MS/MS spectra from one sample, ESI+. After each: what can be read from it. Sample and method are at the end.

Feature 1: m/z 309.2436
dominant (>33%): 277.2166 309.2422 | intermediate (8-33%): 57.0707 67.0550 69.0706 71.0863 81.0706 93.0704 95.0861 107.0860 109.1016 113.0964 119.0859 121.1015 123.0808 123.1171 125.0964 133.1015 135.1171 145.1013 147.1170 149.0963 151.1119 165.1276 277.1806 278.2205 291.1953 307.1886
Composition C19H33O3+; not identified further. RT = 597 s.
Peak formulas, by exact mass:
  m/z 309.2422 precursor
  m/z 277.2166 C18H29O2+
  m/z 165.1276 C11H17O+
  m/z 151.1119 C10H15O+
  m/z 149.0963 C10H13O+
  m/z 147.1170 C11H15+
  m/z 145.1013 C11H13+
  m/z 135.1171 C10H15+
  m/z 133.1015 C10H13+
  m/z 125.0964 C8H13O+
  m/z 123.1171 C9H15+
  m/z 123.0808 C8H11O+
  m/z 121.1015 C9H13+
  m/z 119.0859 C9H11+
  m/z 113.0964 C7H13O+
  m/z 109.1016 C8H13+
  m/z 107.0860 C8H11+
  m/z 95.0861 C7H11+
  m/z 93.0704 C7H9+
  m/z 81.0706 C6H9+
  m/z 71.0863 C5H11+
  m/z 69.0706 C5H9+
  m/z 67.0550 C5H7+
  m/z 57.0707 C4H9+

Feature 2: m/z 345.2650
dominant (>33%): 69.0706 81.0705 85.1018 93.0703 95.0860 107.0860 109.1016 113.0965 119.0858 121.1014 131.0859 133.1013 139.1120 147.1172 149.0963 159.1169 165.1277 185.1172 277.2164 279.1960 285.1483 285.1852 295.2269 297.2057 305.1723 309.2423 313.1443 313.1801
C19H37O5+; most likely C19H36O5 as [M+H]+. No structure assigned. RT = 597 s.
Peak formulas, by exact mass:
  m/z 309.2423 C19H33O3+
  m/z 297.2057 C17H29O4+
  m/z 295.2269 C18H31O3+
  m/z 279.1960 C17H27O3+
  m/z 277.2164 C18H29O2+
  m/z 185.1172 C10H17O3+
  m/z 165.1277 C11H17O+
  m/z 159.1169 C12H15+
  m/z 149.0963 C10H13O+
  m/z 147.1172 C11H15+
  m/z 139.1120 C9H15O+
  m/z 133.1013 C10H13+
  m/z 131.0859 C10H11+
  m/z 121.1014 C9H13+
  m/z 119.0858 C9H11+
  m/z 113.0965 C7H13O+
  m/z 109.1016 C8H13+
  m/z 107.0860 C8H11+
  m/z 95.0860 C7H11+
  m/z 93.0703 C7H9+
  m/z 85.1018 C6H13+
  m/z 81.0705 C6H9+
  m/z 69.0706 C5H9+

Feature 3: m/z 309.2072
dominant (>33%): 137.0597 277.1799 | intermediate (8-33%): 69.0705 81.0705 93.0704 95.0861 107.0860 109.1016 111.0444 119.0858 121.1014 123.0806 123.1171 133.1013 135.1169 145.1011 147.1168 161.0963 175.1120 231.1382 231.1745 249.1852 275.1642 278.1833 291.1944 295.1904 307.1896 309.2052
Composition C18H29O4+; not identified further. RT = 592 s.
Peak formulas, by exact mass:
  m/z 309.2052 precursor
  m/z 295.1904 C17H27O4+
  m/z 277.1799 C17H25O3+
  m/z 275.1642 C17H23O3+
  m/z 249.1852 C16H25O2+
  m/z 231.1745 C16H23O+
  m/z 231.1382 C15H19O2+
  m/z 175.1120 C12H15O+
  m/z 161.0963 C11H13O+
  m/z 147.1168 C11H15+
  m/z 145.1011 C11H13+
  m/z 137.0597 C8H9O2+
  m/z 135.1169 C10H15+
  m/z 133.1013 C10H13+
  m/z 123.1171 C9H15+
  m/z 123.0806 C8H11O+
  m/z 121.1014 C9H13+
  m/z 119.0858 C9H11+
  m/z 111.0444 C6H7O2+
  m/z 109.1016 C8H13+
  m/z 107.0860 C8H11+
  m/z 95.0861 C7H11+
  m/z 93.0704 C7H9+
  m/z 81.0705 C6H9+
  m/z 69.0705 C5H9+

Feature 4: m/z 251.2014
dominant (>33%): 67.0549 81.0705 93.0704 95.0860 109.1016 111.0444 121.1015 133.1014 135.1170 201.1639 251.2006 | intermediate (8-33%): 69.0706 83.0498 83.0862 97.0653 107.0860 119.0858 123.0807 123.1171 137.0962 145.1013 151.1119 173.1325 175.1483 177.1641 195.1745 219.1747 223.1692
Composition C16H27O2+; not identified further. RT = 610 s.
Peak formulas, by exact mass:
  m/z 251.2006 precursor
  m/z 223.1692 C14H23O2+
  m/z 219.1747 C15H23O+
  m/z 201.1639 C15H21+
  m/z 195.1745 C13H23O+
  m/z 177.1641 C13H21+
  m/z 175.1483 C13H19+
  m/z 173.1325 C13H17+
  m/z 151.1119 C10H15O+
  m/z 137.0962 C9H13O+
  m/z 135.1170 C10H15+
  m/z 133.1014 C10H13+
  m/z 123.1171 C9H15+
  m/z 123.0807 C8H11O+
  m/z 121.1015 C9H13+
  m/z 119.0858 C9H11+
  m/z 111.0444 C6H7O2+
  m/z 109.1016 C8H13+
  m/z 107.0860 C8H11+
  m/z 97.0653 C6H9O+
  m/z 95.0860 C7H11+
  m/z 93.0704 C7H9+
  m/z 83.0862 C6H11+
  m/z 83.0498 C5H7O+
  m/z 81.0705 C6H9+
  m/z 69.0706 C5H9+
  m/z 67.0549 C5H7+

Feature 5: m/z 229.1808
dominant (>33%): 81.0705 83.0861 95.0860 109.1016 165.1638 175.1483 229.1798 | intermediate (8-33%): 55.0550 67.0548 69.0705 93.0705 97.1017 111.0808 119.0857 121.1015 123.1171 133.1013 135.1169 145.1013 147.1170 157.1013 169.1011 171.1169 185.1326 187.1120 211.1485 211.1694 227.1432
Composition C13H25O3+; not identified further. RT = 608 s.
Peak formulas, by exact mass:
  m/z 229.1798 precursor
  m/z 211.1694 C13H23O2+
  m/z 175.1483 C13H19+
  m/z 165.1638 C12H21+
  m/z 147.1170 C11H15+
  m/z 145.1013 C11H13+
  m/z 135.1169 C10H15+
  m/z 133.1013 C10H13+
  m/z 123.1171 C9H15+
  m/z 121.1015 C9H13+
  m/z 119.0857 C9H11+
  m/z 111.0808 C7H11O+
  m/z 109.1016 C8H13+
  m/z 97.1017 C7H13+
  m/z 95.0860 C7H11+
  m/z 93.0705 C7H9+
  m/z 83.0861 C6H11+
  m/z 81.0705 C6H9+
  m/z 69.0705 C5H9+
  m/z 67.0548 C5H7+
  m/z 55.0550 C4H7+

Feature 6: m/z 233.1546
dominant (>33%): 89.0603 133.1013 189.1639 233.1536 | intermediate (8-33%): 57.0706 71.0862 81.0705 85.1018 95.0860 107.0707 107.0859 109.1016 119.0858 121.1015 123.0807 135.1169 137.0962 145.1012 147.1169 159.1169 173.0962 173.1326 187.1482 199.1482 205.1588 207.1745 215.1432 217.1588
Composition C15H21O2+; not identified further. RT = 600 s.
Peak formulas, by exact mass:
  m/z 233.1536 precursor
  m/z 215.1432 C15H19O+
  m/z 205.1588 C14H21O+
  m/z 189.1639 C14H21+
  m/z 187.1482 C14H19+
  m/z 173.1326 C13H17+
  m/z 173.0962 C12H13O+
  m/z 159.1169 C12H15+
  m/z 147.1169 C11H15+
  m/z 145.1012 C11H13+
  m/z 137.0962 C9H13O+
  m/z 135.1169 C10H15+
  m/z 133.1013 C10H13+
  m/z 123.0807 C8H11O+
  m/z 121.1015 C9H13+
  m/z 119.0858 C9H11+
  m/z 109.1016 C8H13+
  m/z 107.0859 C8H11+
  m/z 95.0860 C7H11+
  m/z 85.1018 C6H13+
  m/z 81.0705 C6H9+
  m/z 71.0862 C5H11+
  m/z 57.0706 C4H9+

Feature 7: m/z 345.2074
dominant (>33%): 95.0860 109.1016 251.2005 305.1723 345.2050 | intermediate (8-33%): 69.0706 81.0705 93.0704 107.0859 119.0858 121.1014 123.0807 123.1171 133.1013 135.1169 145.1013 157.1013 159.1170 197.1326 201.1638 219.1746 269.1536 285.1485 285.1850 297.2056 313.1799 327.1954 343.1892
Composition C21H29O4+; not identified further. RT = 606 s.
Peak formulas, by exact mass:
  m/z 345.2050 precursor
  m/z 327.1954 C21H27O3+
  m/z 313.1799 C20H25O3+
  m/z 285.1850 C19H25O2+
  m/z 285.1485 C18H21O3+
  m/z 269.1536 C18H21O2+
  m/z 219.1746 C15H23O+
  m/z 201.1638 C15H21+
  m/z 197.1326 C15H17+
  m/z 159.1170 C12H15+
  m/z 157.1013 C12H13+
  m/z 145.1013 C11H13+
  m/z 135.1169 C10H15+
  m/z 133.1013 C10H13+
  m/z 123.1171 C9H15+
  m/z 123.0807 C8H11O+
  m/z 121.1014 C9H13+
  m/z 119.0858 C9H11+
  m/z 109.1016 C8H13+
  m/z 107.0859 C8H11+
  m/z 95.0860 C7H11+
  m/z 93.0704 C7H9+
  m/z 81.0705 C6H9+
  m/z 69.0706 C5H9+

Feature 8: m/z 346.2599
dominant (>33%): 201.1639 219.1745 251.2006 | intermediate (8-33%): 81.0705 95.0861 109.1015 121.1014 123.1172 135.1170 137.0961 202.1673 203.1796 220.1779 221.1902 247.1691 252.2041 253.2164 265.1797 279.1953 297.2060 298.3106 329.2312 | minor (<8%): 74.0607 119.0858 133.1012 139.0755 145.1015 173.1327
Composition C18H36NO5+; not identified further. RT = 610 s.
Peak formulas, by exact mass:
  m/z 297.2060 C17H29O4+
  m/z 279.1953 C17H27O3+
  m/z 265.1797 C16H25O3+
  m/z 253.2164 C16H29O2+
  m/z 251.2006 C16H27O2+
  m/z 247.1691 C16H23O2+
  m/z 221.1902 C15H25O+
  m/z 219.1745 C15H23O+
  m/z 203.1796 C15H23+
  m/z 201.1639 C15H21+
  m/z 173.1327 C13H17+
  m/z 145.1015 C11H13+
  m/z 139.0755 C8H11O2+
  m/z 137.0961 C9H13O+
  m/z 135.1170 C10H15+
  m/z 133.1012 C10H13+
  m/z 123.1172 C9H15+
  m/z 121.1014 C9H13+
  m/z 119.0858 C9H11+
  m/z 109.1015 C8H13+
  m/z 95.0861 C7H11+
  m/z 81.0705 C6H9+

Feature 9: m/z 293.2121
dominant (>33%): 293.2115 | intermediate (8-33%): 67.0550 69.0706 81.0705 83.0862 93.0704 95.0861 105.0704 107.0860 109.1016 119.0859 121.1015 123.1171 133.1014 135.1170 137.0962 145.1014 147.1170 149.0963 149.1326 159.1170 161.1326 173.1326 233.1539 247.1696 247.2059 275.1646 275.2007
Composition C18H29O3+; not identified further. RT = 594 s.
Peak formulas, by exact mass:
  m/z 293.2115 precursor
  m/z 275.2007 C18H27O2+
  m/z 247.2059 C17H27O+
  m/z 247.1696 C16H23O2+
  m/z 233.1539 C15H21O2+
  m/z 173.1326 C13H17+
  m/z 161.1326 C12H17+
  m/z 159.1170 C12H15+
  m/z 149.1326 C11H17+
  m/z 149.0963 C10H13O+
  m/z 147.1170 C11H15+
  m/z 145.1014 C11H13+
  m/z 137.0962 C9H13O+
  m/z 135.1170 C10H15+
  m/z 133.1014 C10H13+
  m/z 123.1171 C9H15+
  m/z 121.1015 C9H13+
  m/z 119.0859 C9H11+
  m/z 109.1016 C8H13+
  m/z 107.0860 C8H11+
  m/z 105.0704 C8H9+
  m/z 95.0861 C7H11+
  m/z 93.0704 C7H9+
  m/z 83.0862 C6H11+
  m/z 81.0705 C6H9+
  m/z 69.0706 C5H9+
  m/z 67.0550 C5H7+

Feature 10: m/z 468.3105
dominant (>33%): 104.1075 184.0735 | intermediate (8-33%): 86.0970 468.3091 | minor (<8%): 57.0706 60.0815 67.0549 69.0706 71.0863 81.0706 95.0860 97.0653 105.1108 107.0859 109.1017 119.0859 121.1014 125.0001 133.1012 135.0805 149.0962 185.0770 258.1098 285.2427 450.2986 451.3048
Lipid: LPC 14:0 (C22H46NO7P, [M+H]+). Branching and the place of the chain on the backbone are not determined. RT = 594 s.
Peak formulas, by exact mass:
  m/z 468.3091 precursor
  m/z 450.2986 C22H45NO6P+
  m/z 184.0735 C5H15NO4P+
  m/z 104.1075 C5H14NO+
  m/z 86.0970 C5H12N+

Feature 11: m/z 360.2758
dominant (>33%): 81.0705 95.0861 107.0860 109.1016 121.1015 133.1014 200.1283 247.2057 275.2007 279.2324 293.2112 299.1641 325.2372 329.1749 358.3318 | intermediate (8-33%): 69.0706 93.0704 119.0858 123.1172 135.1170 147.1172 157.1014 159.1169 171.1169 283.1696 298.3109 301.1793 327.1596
Composition C19H38NO5+; not identified further. RT = 594 s.
Peak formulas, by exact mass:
  m/z 325.2372 C19H33O4+
  m/z 293.2112 C18H29O3+
  m/z 279.2324 C18H31O2+
  m/z 275.2007 C18H27O2+
  m/z 247.2057 C17H27O+
  m/z 200.1283 C10H18NO3+
  m/z 171.1169 C13H15+
  m/z 159.1169 C12H15+
  m/z 157.1014 C12H13+
  m/z 147.1172 C11H15+
  m/z 135.1170 C10H15+
  m/z 133.1014 C10H13+
  m/z 123.1172 C9H15+
  m/z 121.1015 C9H13+
  m/z 119.0858 C9H11+
  m/z 109.1016 C8H13+
  m/z 107.0860 C8H11+
  m/z 95.0861 C7H11+
  m/z 93.0704 C7H9+
  m/z 81.0705 C6H9+
  m/z 69.0706 C5H9+

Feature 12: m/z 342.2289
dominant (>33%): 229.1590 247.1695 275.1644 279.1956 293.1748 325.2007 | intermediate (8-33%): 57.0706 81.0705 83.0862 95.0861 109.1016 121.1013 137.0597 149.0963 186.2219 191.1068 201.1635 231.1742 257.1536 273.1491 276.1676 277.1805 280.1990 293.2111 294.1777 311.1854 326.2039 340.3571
C18H32NO5+; most likely C18H28O5 as [M+NH4]+. No structure assigned. RT = 592 s.
Peak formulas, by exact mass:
  m/z 325.2007 C18H29O5+
  m/z 311.1854 C17H27O5+
  m/z 293.1748 C17H25O4+
  m/z 279.1956 C17H27O3+
  m/z 277.1805 C17H25O3+
  m/z 275.1644 C17H23O3+
  m/z 257.1536 C17H21O2+
  m/z 247.1695 C16H23O2+
  m/z 231.1742 C16H23O+
  m/z 229.1590 C16H21O+
  m/z 201.1635 C15H21+
  m/z 186.2219 C12H28N+
  m/z 149.0963 C10H13O+
  m/z 137.0597 C8H9O2+
  m/z 121.1013 C9H13+
  m/z 109.1016 C8H13+
  m/z 95.0861 C7H11+
  m/z 83.0862 C6H11+
  m/z 81.0705 C6H9+
  m/z 57.0706 C4H9+

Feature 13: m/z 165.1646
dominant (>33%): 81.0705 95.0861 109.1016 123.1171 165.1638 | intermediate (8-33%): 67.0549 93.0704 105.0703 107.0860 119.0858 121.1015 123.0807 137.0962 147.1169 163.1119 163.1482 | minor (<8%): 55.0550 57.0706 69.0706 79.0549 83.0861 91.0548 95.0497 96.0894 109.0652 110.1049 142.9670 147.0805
Composition C12H21+; not identified further. RT = 607 s.
Peak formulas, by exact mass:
  m/z 165.1638 precursor
  m/z 123.1171 C9H15+
  m/z 121.1015 C9H13+
  m/z 109.1016 C8H13+
  m/z 107.0860 C8H11+
  m/z 95.0861 C7H11+
  m/z 93.0704 C7H9+
  m/z 83.0861 C6H11+
  m/z 81.0705 C6H9+
  m/z 79.0549 C6H7+
  m/z 69.0706 C5H9+
  m/z 67.0549 C5H7+
  m/z 55.0550 C4H7+

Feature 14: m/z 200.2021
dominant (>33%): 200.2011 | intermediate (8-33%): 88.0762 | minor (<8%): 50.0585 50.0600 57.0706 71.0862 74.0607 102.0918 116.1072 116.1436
Composition C12H26NO+; not identified further. RT = 609 s.
Peak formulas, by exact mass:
  m/z 200.2011 precursor
  m/z 116.1436 C7H18N+
  m/z 116.1072 C6H14NO+
  m/z 102.0918 C5H12NO+
  m/z 88.0762 C4H10NO+
  m/z 74.0607 C3H8NO+
  m/z 71.0862 C5H11+
  m/z 57.0706 C4H9+

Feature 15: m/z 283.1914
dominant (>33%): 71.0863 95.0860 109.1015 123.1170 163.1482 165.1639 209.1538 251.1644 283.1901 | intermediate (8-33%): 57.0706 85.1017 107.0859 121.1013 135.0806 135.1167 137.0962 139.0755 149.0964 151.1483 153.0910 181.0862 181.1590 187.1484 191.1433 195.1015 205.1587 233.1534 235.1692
Composition C16H27O4+; not identified further. RT = 601 s.
Peak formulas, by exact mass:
  m/z 283.1901 precursor
  m/z 251.1644 C15H23O3+
  m/z 235.1692 C15H23O2+
  m/z 233.1534 C15H21O2+
  m/z 209.1538 C13H21O2+
  m/z 205.1587 C14H21O+
  m/z 195.1015 C11H15O3+
  m/z 191.1433 C13H19O+
  m/z 187.1484 C14H19+
  m/z 181.1590 C12H21O+
  m/z 181.0862 C10H13O3+
  m/z 165.1639 C12H21+
  m/z 163.1482 C12H19+
  m/z 153.0910 C9H13O2+
  m/z 151.1483 C11H19+
  m/z 149.0964 C10H13O+
  m/z 139.0755 C8H11O2+
  m/z 137.0962 C9H13O+
  m/z 135.1167 C10H15+
  m/z 135.0806 C9H11O+
  m/z 123.1170 C9H15+
  m/z 121.1013 C9H13+
  m/z 109.1015 C8H13+
  m/z 107.0859 C8H11+
  m/z 95.0860 C7H11+
  m/z 85.1017 C6H13+
  m/z 71.0863 C5H11+
  m/z 57.0706 C4H9+

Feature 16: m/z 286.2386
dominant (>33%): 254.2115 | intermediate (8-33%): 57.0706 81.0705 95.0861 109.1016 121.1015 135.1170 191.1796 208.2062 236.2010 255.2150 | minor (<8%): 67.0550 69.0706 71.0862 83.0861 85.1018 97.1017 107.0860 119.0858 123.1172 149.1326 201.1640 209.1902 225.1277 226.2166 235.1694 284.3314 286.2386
C16H32NO3+; most likely C16H31NO3 as [M+H]+. No structure assigned. RT = 594 s.
Peak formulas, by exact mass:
  m/z 286.2386 precursor
  m/z 254.2115 C15H28NO2+
  m/z 236.2010 C15H26NO+
  m/z 226.2166 C14H28NO+
  m/z 209.1902 C14H25O+
  m/z 208.2062 C14H26N+
  m/z 201.1640 C15H21+
  m/z 191.1796 C14H23+
  m/z 135.1170 C10H15+
  m/z 123.1172 C9H15+
  m/z 121.1015 C9H13+
  m/z 109.1016 C8H13+
  m/z 107.0860 C8H11+
  m/z 97.1017 C7H13+
  m/z 95.0861 C7H11+
  m/z 85.1018 C6H13+
  m/z 83.0861 C6H11+
  m/z 81.0705 C6H9+
  m/z 71.0862 C5H11+
  m/z 69.0706 C5H9+
  m/z 67.0550 C5H7+
  m/z 57.0706 C4H9+

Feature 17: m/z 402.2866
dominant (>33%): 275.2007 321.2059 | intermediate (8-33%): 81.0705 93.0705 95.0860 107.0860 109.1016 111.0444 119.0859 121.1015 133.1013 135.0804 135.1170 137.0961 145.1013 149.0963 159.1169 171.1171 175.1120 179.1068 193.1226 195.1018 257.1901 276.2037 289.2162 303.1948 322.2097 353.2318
C21H40NO6+; most likely C21H36O6 as [M+NH4]+. No structure assigned. RT = 599 s.
Peak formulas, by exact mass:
  m/z 353.2318 C20H33O5+
  m/z 321.2059 C19H29O4+
  m/z 289.2162 C19H29O2+
  m/z 275.2007 C18H27O2+
  m/z 257.1901 C18H25O+
  m/z 195.1018 C11H15O3+
  m/z 193.1226 C12H17O2+
  m/z 179.1068 C11H15O2+
  m/z 175.1120 C12H15O+
  m/z 171.1171 C13H15+
  m/z 159.1169 C12H15+
  m/z 149.0963 C10H13O+
  m/z 145.1013 C11H13+
  m/z 137.0961 C9H13O+
  m/z 135.1170 C10H15+
  m/z 135.0804 C9H11O+
  m/z 133.1013 C10H13+
  m/z 121.1015 C9H13+
  m/z 119.0859 C9H11+
  m/z 111.0444 C6H7O2+
  m/z 109.1016 C8H13+
  m/z 107.0860 C8H11+
  m/z 95.0860 C7H11+
  m/z 93.0705 C7H9+
  m/z 81.0705 C6H9+

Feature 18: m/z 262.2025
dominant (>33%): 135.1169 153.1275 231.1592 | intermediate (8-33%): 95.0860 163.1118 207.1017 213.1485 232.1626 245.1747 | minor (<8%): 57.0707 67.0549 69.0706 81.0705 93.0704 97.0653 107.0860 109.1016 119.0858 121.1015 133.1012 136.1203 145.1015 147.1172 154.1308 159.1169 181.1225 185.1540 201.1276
C13H28NO4+; most likely C13H24O4 as [M+NH4]+. No structure assigned. RT = 603 s.
Chance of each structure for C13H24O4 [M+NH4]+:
  Dimethyl undecanedioate, COC(=O)CCCCCCCCCC(=O)OC: 0.52
  Brassylic acid, O=C(O)CCCCCCCCCCCC(=O)O: 0.03
  12-methoxy-12-oxododecanoic acid, COC(=O)CCCCCCCCCCC(=O)O: 0.03
  not listed: 0.42
Peak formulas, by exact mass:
  m/z 245.1747 C13H25O4+
  m/z 231.1592 C12H23O4+
  m/z 213.1485 C12H21O3+
  m/z 185.1540 C11H21O2+
  m/z 181.1225 C11H17O2+
  m/z 163.1118 C11H15O+
  m/z 159.1169 C12H15+
  m/z 153.1275 C10H17O+
  m/z 147.1172 C11H15+
  m/z 145.1015 C11H13+
  m/z 135.1169 C10H15+
  m/z 133.1012 C10H13+
  m/z 121.1015 C9H13+
  m/z 119.0858 C9H11+
  m/z 109.1016 C8H13+
  m/z 107.0860 C8H11+
  m/z 97.0653 C6H9O+
  m/z 95.0860 C7H11+
  m/z 93.0704 C7H9+
  m/z 81.0705 C6H9+
  m/z 69.0706 C5H9+
  m/z 57.0707 C4H9+

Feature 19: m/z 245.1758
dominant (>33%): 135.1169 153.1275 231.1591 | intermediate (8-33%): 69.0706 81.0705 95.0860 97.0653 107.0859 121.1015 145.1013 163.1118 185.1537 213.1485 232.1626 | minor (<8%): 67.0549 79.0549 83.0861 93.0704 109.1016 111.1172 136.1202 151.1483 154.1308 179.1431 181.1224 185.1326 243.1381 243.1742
C13H25O4+; most likely C13H24O4 as [M+H]+. No structure assigned. Likely class: Fatty Acyls. RT = 601 s.
Chance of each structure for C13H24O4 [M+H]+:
  Dimethyl undecanedioate, COC(=O)CCCCCCCCCC(=O)OC: 0.14
  12-methoxy-12-oxododecanoic acid, COC(=O)CCCCCCCCCCC(=O)O: 0.04
  not listed: 0.82
Peak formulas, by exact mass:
  m/z 231.1591 C12H23O4+
  m/z 213.1485 C12H21O3+
  m/z 185.1537 C11H21O2+
  m/z 181.1224 C11H17O2+
  m/z 179.1431 C12H19O+
  m/z 163.1118 C11H15O+
  m/z 153.1275 C10H17O+
  m/z 151.1483 C11H19+
  m/z 145.1013 C11H13+
  m/z 135.1169 C10H15+
  m/z 121.1015 C9H13+
  m/z 111.1172 C8H15+
  m/z 109.1016 C8H13+
  m/z 107.0859 C8H11+
  m/z 97.0653 C6H9O+
  m/z 95.0860 C7H11+
  m/z 93.0704 C7H9+
  m/z 83.0861 C6H11+
  m/z 81.0705 C6H9+
  m/z 79.0549 C6H7+
  m/z 69.0706 C5H9+
  m/z 67.0549 C5H7+

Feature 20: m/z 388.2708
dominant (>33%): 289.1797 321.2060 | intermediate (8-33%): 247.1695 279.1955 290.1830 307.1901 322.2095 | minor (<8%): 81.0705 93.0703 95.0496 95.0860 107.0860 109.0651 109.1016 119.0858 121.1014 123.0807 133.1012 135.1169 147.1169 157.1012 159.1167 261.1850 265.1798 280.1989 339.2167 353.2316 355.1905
C20H38NO6+; most likely C20H34O6 as [M+NH4]+. No structure assigned. RT = 608 s.
Peak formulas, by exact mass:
  m/z 353.2316 C20H33O5+
  m/z 339.2167 C19H31O5+
  m/z 321.2060 C19H29O4+
  m/z 307.1901 C18H27O4+
  m/z 289.1797 C18H25O3+
  m/z 279.1955 C17H27O3+
  m/z 261.1850 C17H25O2+
  m/z 159.1167 C12H15+
  m/z 157.1012 C12H13+
  m/z 147.1169 C11H15+
  m/z 135.1169 C10H15+
  m/z 133.1012 C10H13+
  m/z 123.0807 C8H11O+
  m/z 121.1014 C9H13+
  m/z 119.0858 C9H11+
  m/z 109.1016 C8H13+
  m/z 109.0651 C7H9O+
  m/z 107.0860 C8H11+
  m/z 95.0860 C7H11+
  m/z 95.0496 C6H7O+
  m/z 93.0703 C7H9+
  m/z 81.0705 C6H9+

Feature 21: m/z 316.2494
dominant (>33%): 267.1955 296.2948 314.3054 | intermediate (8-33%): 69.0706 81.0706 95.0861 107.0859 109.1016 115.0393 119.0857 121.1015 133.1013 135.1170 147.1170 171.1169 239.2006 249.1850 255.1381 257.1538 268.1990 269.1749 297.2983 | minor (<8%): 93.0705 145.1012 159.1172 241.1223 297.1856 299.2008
Composition C17H34NO4+; not identified further. RT = 600 s.
Peak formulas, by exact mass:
  m/z 267.1955 C16H27O3+
  m/z 249.1850 C16H25O2+
  m/z 239.2006 C15H27O2+
  m/z 171.1169 C13H15+
  m/z 159.1172 C12H15+
  m/z 147.1170 C11H15+
  m/z 145.1012 C11H13+
  m/z 135.1170 C10H15+
  m/z 133.1013 C10H13+
  m/z 121.1015 C9H13+
  m/z 119.0857 C9H11+
  m/z 115.0393 C5H7O3+
  m/z 109.1016 C8H13+
  m/z 107.0859 C8H11+
  m/z 95.0861 C7H11+
  m/z 93.0705 C7H9+
  m/z 81.0706 C6H9+
  m/z 69.0706 C5H9+

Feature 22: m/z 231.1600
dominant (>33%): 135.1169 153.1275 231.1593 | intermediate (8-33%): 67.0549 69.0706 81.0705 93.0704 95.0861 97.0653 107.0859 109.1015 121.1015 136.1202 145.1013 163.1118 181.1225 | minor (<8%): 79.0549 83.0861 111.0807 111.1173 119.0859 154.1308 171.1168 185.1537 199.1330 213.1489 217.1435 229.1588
Composition C12H23O4+; not identified further. RT = 602 s.
Peak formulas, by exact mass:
  m/z 231.1593 precursor
  m/z 217.1435 C11H21O4+
  m/z 213.1489 C12H21O3+
  m/z 199.1330 C11H19O3+
  m/z 185.1537 C11H21O2+
  m/z 181.1225 C11H17O2+
  m/z 163.1118 C11H15O+
  m/z 153.1275 C10H17O+
  m/z 145.1013 C11H13+
  m/z 135.1169 C10H15+
  m/z 121.1015 C9H13+
  m/z 119.0859 C9H11+
  m/z 111.1173 C8H15+
  m/z 111.0807 C7H11O+
  m/z 109.1015 C8H13+
  m/z 107.0859 C8H11+
  m/z 97.0653 C6H9O+
  m/z 95.0861 C7H11+
  m/z 93.0704 C7H9+
  m/z 83.0861 C6H11+
  m/z 81.0705 C6H9+
  m/z 79.0549 C6H7+
  m/z 69.0706 C5H9+
  m/z 67.0549 C5H7+

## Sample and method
Listed for the study as a whole: Synechococcus, environmental samples
Acquired on: Q Exactive HF-X
Preparation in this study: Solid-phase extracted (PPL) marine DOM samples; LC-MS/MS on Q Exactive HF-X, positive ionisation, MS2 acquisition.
Method: positive mode, MS2, Q Exactive HF-X
Study: DOM Interlab-LCMS 2021 - lab 18
Repository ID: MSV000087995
